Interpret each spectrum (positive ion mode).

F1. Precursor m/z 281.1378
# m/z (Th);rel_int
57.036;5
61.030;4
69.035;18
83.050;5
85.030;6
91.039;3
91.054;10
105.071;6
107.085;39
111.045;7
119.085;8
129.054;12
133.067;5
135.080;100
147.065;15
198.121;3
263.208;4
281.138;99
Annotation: The ion is C15H21O5+. RT 0.6 min.
Peak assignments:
  281.138 = precursor
  147.065 = C6H11O4+ (C9H10O lost)
  135.080 = C9H11O+ (C6H10O4 lost)
  129.054 = C6H9O3+ (C9H12O2 lost)
  119.085 = C9H11+ (C6H10O5 lost)
  111.045 = C6H7O2+ (C9H14O3 lost)
  107.085 = C8H11+ (C7H10O5 lost)
  105.071 = C8H9+ (C7H12O5 lost)
  91.054 = C7H7+ (C8H14O5 lost)
  85.030 = C4H5O2+ (C11H16O3 lost)
  83.050 = C5H7O+ (C10H14O4 lost)
  69.035 = C4H5O+

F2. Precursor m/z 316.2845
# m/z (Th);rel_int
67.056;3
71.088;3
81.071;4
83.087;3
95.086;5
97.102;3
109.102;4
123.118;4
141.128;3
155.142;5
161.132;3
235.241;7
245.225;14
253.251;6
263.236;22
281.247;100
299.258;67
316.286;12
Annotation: Ion C18H38NO3+, likely [M+NH4]+ of C18H34O3; structure open. Likely class: Fatty Acyls. RT 1.1 min.
Peak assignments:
  316.286 = precursor
  299.258 = C18H35O3+ (NH3 lost)
  281.247 = C18H33O2+ (H2O + NH3 lost)
  263.236 = C18H31O+ (2 H2O + NH3 lost)
  235.241 = C17H31+ (CH7NO3 lost)
  155.142 = C10H19O+ (C8H19NO2 lost)
  109.102 = C8H13+
  95.086 = C7H11+
Ranked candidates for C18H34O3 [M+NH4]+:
  10-Oxooctadecanoic acid, CCCCCCCCC(=O)CCCCCCCCC(=O)O: 0.19
  FA 18:1+1O, CCCCCCCCC1OC1CCCCCCCC(=O)O: 0.13
  9-Oxooctadecanoic acid, CCCCCCCCCC(=O)CCCCCCCC(=O)O: 0.10
  8-oxo-octadecanoic acid, CCCCCCCCCCC(=O)CCCCCCC(=O)O: 0.03
  12-Oxooctadecanoic acid, CCCCCCC(=O)CCCCCCCCCCC(=O)O: 0.03
  other: 0.52

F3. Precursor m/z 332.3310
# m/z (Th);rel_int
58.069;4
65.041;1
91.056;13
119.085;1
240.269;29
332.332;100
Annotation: [M]+ of C23H42N: Benzyl-dimethyl-tetradecylammonium, CCCCCCCCCCCCCC[N+](C)(C)Cc1ccccc1, or an isomer much like it. Likely class: Benzene and substituted derivatives. RT 1.3 min.
Peak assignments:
  332.332 = precursor
  240.269 = C16H34N+ (C7H8 lost)
Ranked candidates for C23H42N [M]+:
  Benzyl-dimethyl-tetradecylammonium, CCCCCCCCCCCCCC[N+](C)(C)Cc1ccccc1: 0.97
  other: 0.03

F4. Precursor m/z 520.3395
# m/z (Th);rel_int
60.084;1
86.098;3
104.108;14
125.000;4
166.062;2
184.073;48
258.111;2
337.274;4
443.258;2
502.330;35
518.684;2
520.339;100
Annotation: LPC 18:2, C26H50NO7P, [M+H]+; lysophosphatidylcholine by its class-specific fragments. The chain is known only by its carbons and double bonds. RT 1.3 min.
Peak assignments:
  520.339 = precursor
  502.330 = C26H49NO6P+ (H2O lost)
  443.258 = C23H40O6P+ (C3H11NO lost)
  337.274 = C21H37O3+ (C5H14NO4P lost)
  184.073 = C5H15NO4P+
  125.000 = C2H6O4P+
  104.108 = C5H14NO+

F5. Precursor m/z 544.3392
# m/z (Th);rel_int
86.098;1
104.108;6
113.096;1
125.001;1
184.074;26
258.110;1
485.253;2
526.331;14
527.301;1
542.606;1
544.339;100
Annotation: lysophosphatidylcholine; LPC 20:4; C28H50NO7P; [M+H]+. Double-bond position and branching are not determined. RT 1.3 min.
Peak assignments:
  544.339 = precursor
  526.331 = C28H49NO6P+ (H2O lost)
  184.074 = C5H15NO4P+
  125.001 = C2H6O4P+
  104.108 = C5H14NO+

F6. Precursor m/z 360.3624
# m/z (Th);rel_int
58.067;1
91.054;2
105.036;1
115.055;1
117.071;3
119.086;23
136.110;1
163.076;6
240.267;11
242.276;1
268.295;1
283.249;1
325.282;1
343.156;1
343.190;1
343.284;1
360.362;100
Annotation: Ion C25H46N+, likely [M]+ of C25H46N; structure open. Likely class: Benzene and substituted derivatives. RT 1.4 min.
Peak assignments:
  360.362 = precursor
  240.267 = C16H34N+ (C9H12 lost)
  119.086 = C9H11+
  91.054 = C7H7+
Ranked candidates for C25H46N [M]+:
  (4-ethylphenyl)methyl-dimethyl-tetradecylazanium, CCCCCCCCCCCCCC[N+](C)(C)Cc1ccc(CC)cc1: 0.47
  other: 0.53

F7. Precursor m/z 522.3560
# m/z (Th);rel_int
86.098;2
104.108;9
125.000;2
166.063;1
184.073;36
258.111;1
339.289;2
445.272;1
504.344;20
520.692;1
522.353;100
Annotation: Lipid: LPC 18:1 (C26H52NO7P, [M+H]+). Double-bond position and branching are not determined. RT 1.8 min.
Peak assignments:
  522.353 = precursor
  504.344 = C26H51NO6P+ (H2O lost)
  339.289 = C21H39O3+ (C5H14NO4P lost)
  184.073 = C5H15NO4P+
  125.000 = C2H6O4P+
  104.108 = C5H14NO+

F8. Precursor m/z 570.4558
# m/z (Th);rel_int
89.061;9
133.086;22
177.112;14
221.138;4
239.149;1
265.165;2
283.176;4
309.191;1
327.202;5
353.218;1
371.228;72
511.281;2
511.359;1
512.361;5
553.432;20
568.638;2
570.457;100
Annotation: Ion C29H64NO9+, likely [M+NH4]+ of C29H60O9; structure open. Likely class: Organooxygen compounds. RT 1.9 min.
Peak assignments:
  570.457 = precursor
  553.432 = C29H61O9+ (NH3 lost)
  371.228 = C16H35O9+ (C13H29N lost)
  327.202 = C14H31O8+
  283.176 = C12H27O7+
  221.138 = C10H21O5+
  177.112 = C8H17O4+
  133.086 = C6H13O3+
Ranked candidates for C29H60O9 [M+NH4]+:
  CCCCCCCCCCCC(C)OCCOCCOCCOCCOCCOCCOCCOCCO: 0.23
  CCCCCCCCCCCCCOCCOCCOCCOCCOCCOCCOCCOCCO: 0.06
  CCCCCCC(CCCCCC)OCCOCCOCCOCCOCCOCCOCCOCCO (in silico): 0.03
  other: 0.68

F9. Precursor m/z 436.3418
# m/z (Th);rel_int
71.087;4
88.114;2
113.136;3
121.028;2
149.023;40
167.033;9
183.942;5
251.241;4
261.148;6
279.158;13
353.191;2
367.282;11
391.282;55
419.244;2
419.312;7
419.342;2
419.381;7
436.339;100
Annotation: Ion C26H46NO4+, likely [M+NH4]+ of C26H42O4; structure open. Likely class: Benzene and substituted derivatives. RT 3.1 min.
Peak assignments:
  436.339 = precursor
  391.282 = C24H39O4+ (C2H7N lost)
  367.282 = C22H39O4+ (C4H7N lost)
  279.158 = C16H23O4+ (C10H23N lost)
  167.033 = C8H7O4+
  149.023 = C8H5O3+

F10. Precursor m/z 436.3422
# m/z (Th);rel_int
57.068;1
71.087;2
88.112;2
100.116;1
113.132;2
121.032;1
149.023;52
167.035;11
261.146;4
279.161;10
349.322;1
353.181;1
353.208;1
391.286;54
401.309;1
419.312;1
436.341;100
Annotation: Ion C26H46NO4+, likely [M+NH4]+ of C26H42O4; structure open. Likely class: Benzene and substituted derivatives. RT 3.7 min.
Peak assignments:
  436.341 = precursor
  391.286 = C24H39O4+ (C2H7N lost)
  279.161 = C16H23O4+ (C10H23N lost)
  167.035 = C8H7O4+
  149.023 = C8H5O3+
  113.132 = C8H17+

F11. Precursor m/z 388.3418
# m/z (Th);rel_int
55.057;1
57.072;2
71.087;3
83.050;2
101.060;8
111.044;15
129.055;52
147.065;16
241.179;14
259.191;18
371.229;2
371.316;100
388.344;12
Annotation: The ion is C22H46NO4+. Likely class: Fatty Acyls. RT 3.9 min.
Peak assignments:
  388.344 = precursor
  371.316 = C22H43O4+ (NH3 lost)
  259.191 = C14H27O4+ (C8H19N lost)
  147.065 = C6H11O4+
  129.055 = C6H9O3+
  111.044 = C6H7O2+
  101.060 = C5H9O2+

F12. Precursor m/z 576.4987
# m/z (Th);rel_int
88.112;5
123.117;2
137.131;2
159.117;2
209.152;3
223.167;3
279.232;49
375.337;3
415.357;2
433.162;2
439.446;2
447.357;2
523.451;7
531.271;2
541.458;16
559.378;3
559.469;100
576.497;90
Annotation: The ion is C36H66NO4+. RT 4.2 min.
Peak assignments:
  576.497 = precursor
  559.469 = C36H63O4+ (NH3 lost)
  523.451 = C36H59O2+ (2 H2O + NH3 lost)
  279.232 = C18H31O2+

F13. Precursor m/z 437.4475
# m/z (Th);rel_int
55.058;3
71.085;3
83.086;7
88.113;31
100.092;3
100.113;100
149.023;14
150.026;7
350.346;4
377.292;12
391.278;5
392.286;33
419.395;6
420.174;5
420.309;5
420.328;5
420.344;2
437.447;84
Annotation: Ion C28H57N2O+, likely [M+H]+ of C28H56N2O; structure open. RT 4.5 min.
Peak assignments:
  437.447 = precursor
  100.113 = C6H14N+
  83.086 = C6H11+

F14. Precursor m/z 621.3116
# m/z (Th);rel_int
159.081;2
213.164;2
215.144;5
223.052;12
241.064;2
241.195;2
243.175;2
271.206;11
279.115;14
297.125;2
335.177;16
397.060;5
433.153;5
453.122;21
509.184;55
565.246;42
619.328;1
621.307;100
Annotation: Ion C33H51O7P2+, likely [M+H]+ of C33H50O7P2; structure open. Likely class: Benzene and substituted derivatives. RT 4.6 min.
Peak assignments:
  621.307 = precursor
  565.246 = C29H43O7P2+ (C4H8 lost)
  509.184 = C25H35O7P2+ (C8H16 lost)
  453.122 = C21H27O7P2+ (C12H24 lost)
  433.153 = C19H31O7P2+ (C14H20 lost)
  397.060 = C17H19O7P2+
  271.206 = C19H27O+
  223.052 = C11H12O3P+
  215.144 = C15H19O+
Ranked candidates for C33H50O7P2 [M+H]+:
  CC(C)(C)c1ccc(OP2OCC3(CO2)COP(=O)(Oc2ccc(C(C)(C)C)cc2C(C)(C)C)OC3)c(C(C)(C)C)c1: 0.30
  CC(C)(C)c1ccc(OP2(=O)OCC3(CO2)COP(=O)(c2ccc(C(C)(C)C)cc2C(C)(C)C)OC3)c(C(C)(C)C)c1 (in silico): 0.04
  other: 0.66

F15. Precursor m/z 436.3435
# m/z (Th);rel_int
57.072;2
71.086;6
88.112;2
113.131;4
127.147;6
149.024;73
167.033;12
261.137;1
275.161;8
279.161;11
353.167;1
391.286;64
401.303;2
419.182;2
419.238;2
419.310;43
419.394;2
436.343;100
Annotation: Ion C26H46NO4+, likely [M+NH4]+ of C26H42O4; structure open. Likely class: Benzene and substituted derivatives. RT 4.9 min.
Peak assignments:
  436.343 = precursor
  391.286 = C24H39O4+ (C2H7N lost)
  279.161 = C16H23O4+ (C10H23N lost)
  167.033 = C8H7O4+
  149.024 = C8H5O3+
  127.147 = C9H19+
  71.086 = C5H11+

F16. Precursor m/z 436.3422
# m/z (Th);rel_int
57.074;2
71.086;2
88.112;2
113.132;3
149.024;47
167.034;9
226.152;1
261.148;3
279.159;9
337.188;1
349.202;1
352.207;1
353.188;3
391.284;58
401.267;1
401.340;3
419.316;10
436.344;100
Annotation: Ion C26H46NO4+, likely [M+NH4]+ of C26H42O4; structure open. Likely class: Benzene and substituted derivatives. RT 5.2 min.
Peak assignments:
  436.344 = precursor
  419.316 = C26H43O4+ (NH3 lost)
  391.284 = C24H39O4+ (C2H7N lost)
  279.159 = C16H23O4+ (C10H23N lost)
  167.034 = C8H7O4+
  149.024 = C8H5O3+
  113.132 = C8H17+

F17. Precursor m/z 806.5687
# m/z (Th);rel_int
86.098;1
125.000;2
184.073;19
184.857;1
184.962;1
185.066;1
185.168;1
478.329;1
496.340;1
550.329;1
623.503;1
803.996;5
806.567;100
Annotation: phosphatidylcholine; PC 38:6; C46H80NO8P; [M+H]+. RT 6.0 min.
Peak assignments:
  806.567 = precursor
  184.073 = C5H15NO4P+
  125.000 = C2H6O4P+

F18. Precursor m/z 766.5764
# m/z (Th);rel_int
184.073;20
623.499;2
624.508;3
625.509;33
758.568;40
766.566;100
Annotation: Lipid: PC O-36:5 (C44H80NO7P, [M+H]+). Sum composition; the individual chains are not resolved. RT 6.2 min.
Peak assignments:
  766.566 = precursor
  184.073 = C5H15NO4P+

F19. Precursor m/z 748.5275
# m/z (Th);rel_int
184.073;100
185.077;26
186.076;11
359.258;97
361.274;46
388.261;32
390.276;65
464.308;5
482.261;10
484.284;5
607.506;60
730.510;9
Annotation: The ion is C43H75NO7P+. Likely class: Glycerophospholipids. RT 6.3 min.
Peak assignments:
  484.284 = C25H43NO6P+
  390.276 = C20H41NO4P+
  361.274 = C23H37O3+
  359.258 = C23H35O3+
  184.073 = C5H15NO4P+

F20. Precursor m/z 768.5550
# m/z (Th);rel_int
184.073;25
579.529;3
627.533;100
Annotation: The ion is C43H79NO8P+. Likely class: Glycerophospholipids. RT 6.7 min.
Peak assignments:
  627.533 = C41H71O4+ (C2H8NO4P lost)
  184.073 = C5H15NO4P+

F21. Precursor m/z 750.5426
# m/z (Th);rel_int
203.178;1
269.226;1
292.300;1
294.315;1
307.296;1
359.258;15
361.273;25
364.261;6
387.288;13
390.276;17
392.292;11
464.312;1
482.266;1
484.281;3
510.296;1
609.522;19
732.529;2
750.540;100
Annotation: Lipid PE O-38:6 (C43H76NO7P, [M+H]+); chains and positions are not fixed. RT 6.8 min.
Peak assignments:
  750.540 = precursor
  732.529 = C43H75NO6P+ (H2O lost)
  484.281 = C25H43NO6P+
  482.266 = C25H41NO6P+
  392.292 = C20H43NO4P+
  390.276 = C20H41NO4P+
  387.288 = C25H39O3+
  364.261 = C18H39NO4P+
  361.273 = C23H37O3+
  359.258 = C23H35O3+
  203.178 = C15H23+

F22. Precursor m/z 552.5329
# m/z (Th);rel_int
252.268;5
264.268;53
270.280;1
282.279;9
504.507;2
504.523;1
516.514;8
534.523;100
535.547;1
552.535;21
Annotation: Fragments are those of a ceramide. Mass fits Cer 18:1;O2/17:0, C35H69NO3, as [M+H]+. RT 7.3 min.
Peak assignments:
  552.535 = precursor
  534.523 = C35H68NO2+ (H2O lost)
  516.514 = C35H66NO+ (2 H2O lost)
  282.279 = C18H36NO+
  264.268 = C18H34N+
  252.268 = C17H34N+

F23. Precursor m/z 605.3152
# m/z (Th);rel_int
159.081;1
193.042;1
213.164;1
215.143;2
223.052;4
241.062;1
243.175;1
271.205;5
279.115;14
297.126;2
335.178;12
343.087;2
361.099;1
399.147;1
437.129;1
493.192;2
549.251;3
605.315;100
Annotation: C33H50O6P2, seen as [M+H]+. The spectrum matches Bis (2,4-di-tert-butylphenyl) pentaerythritol diphosphite, CC(C)(C)c1ccc(OP2OCC3(CO2)COP(Oc2ccc(C(C)(C)C)cc2C(C)(C)C)OC3)c(C(C)(C)C)c1 (MSI level 2). RT 7.4 min.
Peak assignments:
  605.315 = precursor
  335.178 = C19H28O3P+
  271.205 = C19H27O+
  243.175 = C17H23O+
  223.052 = C11H12O3P+
  215.143 = C15H19O+
  213.164 = C16H21+
  159.081 = C11H11O+

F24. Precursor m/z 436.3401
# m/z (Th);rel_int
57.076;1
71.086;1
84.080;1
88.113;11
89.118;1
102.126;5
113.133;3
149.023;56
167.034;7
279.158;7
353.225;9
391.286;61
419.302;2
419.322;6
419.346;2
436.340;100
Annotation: Ion C26H46NO4+, likely [M+NH4]+ of C26H42O4; structure open. Likely class: Benzene and substituted derivatives. RT 8.4 min.
Peak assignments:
  436.340 = precursor
  391.286 = C24H39O4+ (C2H7N lost)
  279.158 = C16H23O4+ (C10H23N lost)
  167.034 = C8H7O4+
  149.023 = C8H5O3+
  113.133 = C8H17+

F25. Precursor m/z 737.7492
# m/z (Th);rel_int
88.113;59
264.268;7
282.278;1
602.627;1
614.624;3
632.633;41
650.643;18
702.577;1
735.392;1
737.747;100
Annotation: Unknown. RT 8.9 min.

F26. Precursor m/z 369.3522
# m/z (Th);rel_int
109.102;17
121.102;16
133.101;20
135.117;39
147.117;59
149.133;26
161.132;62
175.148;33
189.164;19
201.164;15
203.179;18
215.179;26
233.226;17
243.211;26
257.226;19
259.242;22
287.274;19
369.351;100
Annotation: The ion is C27H45+. Likely class: Steroids and steroid derivatives. RT 10.9 min.
Peak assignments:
  369.351 = precursor
  287.274 = C21H35+ (C6H10 lost)
  259.242 = C19H31+ (C8H14 lost)
  257.226 = C19H29+ (C8H16 lost)
  243.211 = C18H27+ (C9H18 lost)
  233.226 = C17H29+ (C10H16 lost)
  215.179 = C16H23+ (C11H22 lost)
  203.179 = C15H23+ (C12H22 lost)
  201.164 = C15H21+ (C12H24 lost)
  189.164 = C14H21+ (C13H24 lost)
  175.148 = C13H19+ (C14H26 lost)
  161.132 = C12H17+
  149.133 = C11H17+
  147.117 = C11H15+
  135.117 = C10H15+
  133.101 = C10H13+
  121.102 = C9H13+
  109.102 = C8H13+

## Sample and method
Organism or sample type: Homo sapiens
Material: plasma
Treatment: peak exercise
Clinical group: scleroderma, high risk, normal pulmonary pressures
Method: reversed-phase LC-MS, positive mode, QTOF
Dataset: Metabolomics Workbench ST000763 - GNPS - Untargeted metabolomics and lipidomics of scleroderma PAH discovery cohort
